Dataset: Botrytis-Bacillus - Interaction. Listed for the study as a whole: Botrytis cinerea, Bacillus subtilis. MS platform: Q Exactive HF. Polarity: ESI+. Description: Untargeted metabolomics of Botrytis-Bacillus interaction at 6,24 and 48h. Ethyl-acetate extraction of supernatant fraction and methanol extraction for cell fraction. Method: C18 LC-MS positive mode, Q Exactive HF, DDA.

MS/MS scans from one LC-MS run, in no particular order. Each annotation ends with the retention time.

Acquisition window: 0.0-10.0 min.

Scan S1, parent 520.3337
87.0444   7 "C4H7O2+"
89.0602   100 "C4H9O2+ (piece *CCOCCO)"
107.0705   3
133.0861   39 "C6H13O3+ (piece *CCOCCOCCO)"
177.1133   5 "C8H17O4+ (piece *CCOCCOCCOCCO)"
222.1521   11
224.9313   3
303.3400   4
424.0138   4
Annotation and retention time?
Best structure, with high confidence: undecaethylene glycol, OCCOCCOCCOCCOCCOCCOCCOCCOCCOCCOCCO (C22H46O12, [M+NH4]+). Likely class: Organooxygen compounds. Retention 2.1 min.
Ranked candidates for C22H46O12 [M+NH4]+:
undecaethylene glycol, OCCOCCOCCOCCOCCOCCOCCOCCOCCOCCOCCO (0.94)
something else (0.06)

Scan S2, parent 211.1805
58.0658   6 "C3H8N+"
72.0814   3
83.0498   7 "C5H7O+"
84.0451   4 "C4H6NO+"
84.0810   4
85.0403   6 "C3H5N2O+"
112.1124   100 "C7H14N+"
113.0344   2
113.1077   8 "C6H13N2+"
130.9821   4
141.1028   13 "C7H13N2O+"
169.0979   4
180.1386   9 "C11H18NO+"
186.0315   2
211.1804   58 "C12H23N2O+ (precursor)"
Identity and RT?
The ion is C12H23N2O+. Retention 0.5 min.

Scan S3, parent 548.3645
55.0427   2
87.0443   9 "C4H7O2+"
89.0602   100 "C4H9O2+"
119.9080   3
133.0860   50 "C6H13O3+"
177.1118   11 "C8H17O4+"
217.9613   6
217.9944   16
218.0216   2
218.0495   4
303.3472   3
307.9563   3
445.9308   3
Which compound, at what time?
Ion C24H54NO12+, likely [M+NH4]+ of C24H50O12; structure open. Likely class: Organooxygen compounds. Retention 2.2 min.
Ranked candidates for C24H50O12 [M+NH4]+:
CCOCCOCCOCCOCCOCCOCCOCCOCCOCCOCCOCCO (in silico) (0.13)
something else (0.87)

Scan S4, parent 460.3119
89.0602   100 "C4H9O2+"
133.0861   54 "C6H13O3+"
142.1797   3
162.9668   3
177.1119   11 "C8H17O4+"
215.8601   4
402.4808   4
Identity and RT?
Ion C20H46NO10+, likely [M+NH4]+ of C20H42O10; structure open. Retention 1.7 min.
Ranked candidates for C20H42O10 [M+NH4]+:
OCCOCCOCCOCCOCCCCOCCOCCOCCOCCO (0.48)
PEG-10EO, CCOCCOCCOCCOCCOCCOCCOCCOCCOCCO (0.08)
something else (0.44)

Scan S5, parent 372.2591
89.0602   100 "C4H9O2+"
91.0576   20
120.1562   6
133.0859   50 "C6H13O3+"
150.1630   6
177.1115   9
237.8493   6
286.0118   8
327.2006   14
Annotation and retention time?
Ion C16H38NO8+, likely [M+NH4]+ of C16H34O8; structure open. Likely class: Organooxygen compounds. Retention 1.3 min.
Ranked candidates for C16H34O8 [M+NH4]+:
CCOCCOCCOCCOCCOCCOCCOCCO (0.19)
CC(C)(C)OOCCOCCOCCOCCOCCOCCO (in silico) (0.09)
something else (0.72)

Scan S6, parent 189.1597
60.0815   37 "C3H10N+"
84.0813   100 "C5H10N+"
86.0970   6 "C5H12N+"
126.0916   8 "C7H12NO+"
130.0864   62 "C6H12NO2+"
144.1386   3
168.0567   3
189.1598   30 "C9H21N2O2+ (precursor)"
Which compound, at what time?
The ion is C9H21N2O2+. Retention 0.3 min.

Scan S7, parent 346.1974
64.0693   4
70.0659   4
72.0814   52 "C4H10N+"
84.0689   4
86.0970   42 "C5H12N+"
88.0398   7 "C3H6NO2+"
90.1225   4
124.8894   4
127.0866   14 "C6H11N2O+"
132.1022   9 "C6H14NO2+"
142.0866   21 "C7H12NO2+"
169.0973   9 "C8H13N2O2+"
187.1078   100 "C8H15N2O3+"
201.1237   14 "C9H17N2O3+"
215.1019   8
284.1552   5
Which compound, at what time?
Ion C15H28N3O6+, likely [M+H]+ of C15H27N3O6; structure open. Likely class: Polypeptides. Retention 0.9 min.
Ranked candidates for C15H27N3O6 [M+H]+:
Val-Asp-Ile, CCC(C)C(NC(=O)C(CC(=O)O)NC(=O)C(N)C(C)C)C(=O)O (0.09)
Val-Asp-Leu, CC(C)CC(NC(=O)C(CC(=O)O)NC(=O)C(N)C(C)C)C(=O)O (0.07)
something else (0.84)

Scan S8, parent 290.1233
69.0339   14 "C4H5O+"
81.0339   9 "C5H5O+"
84.0447   19 "C4H6NO+"
85.0285   17 "C4H5O2+"
91.0547   35 "C7H7+"
97.0289   100 "C5H5O2+"
102.0549   14 "C4H8NO2+"
103.0548   10 "C8H7+"
112.0396   36 "C5H6NO2+"
114.0548   17 "C5H8NO2+"
120.0807   17 "C8H10N+"
127.0391   13 "C6H7O3+"
130.0495   22 "C5H8NO3+"
130.0652   12 "C9H8N+"
134.0597   8 "C8H8NO+"
142.0495   12 "C6H8NO3+"
143.0580   40
148.0600   15 "C5H10NO4+"
160.0597   15
180.0656   13 "C9H10NO3+"
198.0905   19
219.1053   33
226.0705   26 "C10H12NO5+"
244.0962   14
246.1122   19
274.0918   17
274.1273   11
274.2007   11
Annotation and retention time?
The ion is C12H20NO7+. Retention 0.5 min.

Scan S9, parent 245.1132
69.0453   100 "C3H5N2+"
70.0657   14 "C4H8N+"
71.0498   4
72.0814   2
84.0450   2
86.0970   2
97.0288   11 "C5H5O2+"
99.0443   2
127.0392   5 "C6H7O3+"
213.0870   38 "C9H13N2O4+"
227.1022   3
245.1131   86 "C10H17N2O5+ (precursor)"
Annotation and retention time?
Ion C10H17N2O5+, likely [M+H]+ of C10H16N2O5; structure open. Retention 0.3 min.

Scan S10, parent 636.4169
87.0447   11 "C4H7O2+"
89.0603   100 "C4H9O2+"
107.0706   3
131.0701   3
133.0862   52 "C6H13O3+"
151.0234   2
177.1124   13 "C8H17O4+"
217.7507   15
303.3400   3
What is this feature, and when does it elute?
Ion C28H62NO14+, likely [M+NH4]+ of C28H58O14; structure open. Likely class: Organooxygen compounds. Retention 2.5 min.
Ranked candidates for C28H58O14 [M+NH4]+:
CCOCCOCCOCCOCCOCCOCCOCCOCCOCCOCCOCCOCCOCCO (0.19)
OCCOCCOCCOCCOCCOCCOCCCCOCCOCCOCCOCCOCCOCCO (in silico) (0.13)
something else (0.68)

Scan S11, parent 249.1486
55.0187   3
79.0546   7 "C6H7+"
81.0703   13 "C6H9+"
91.0548   2
93.0701   2
95.0860   2
107.0857   13 "C8H11+"
109.0650   9 "C7H9O+"
111.0443   10 "C6H7O2+"
125.0600   4
135.0806   3
137.0598   100 "C8H9O2+"
151.0749   3
161.0954   4
175.1481   3
185.1321   3
203.1430   3
213.1275   2
249.1471   2 "C15H21O3+ (precursor)"
Annotation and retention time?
The ion is C15H21O3+. Retention 4.8 min.
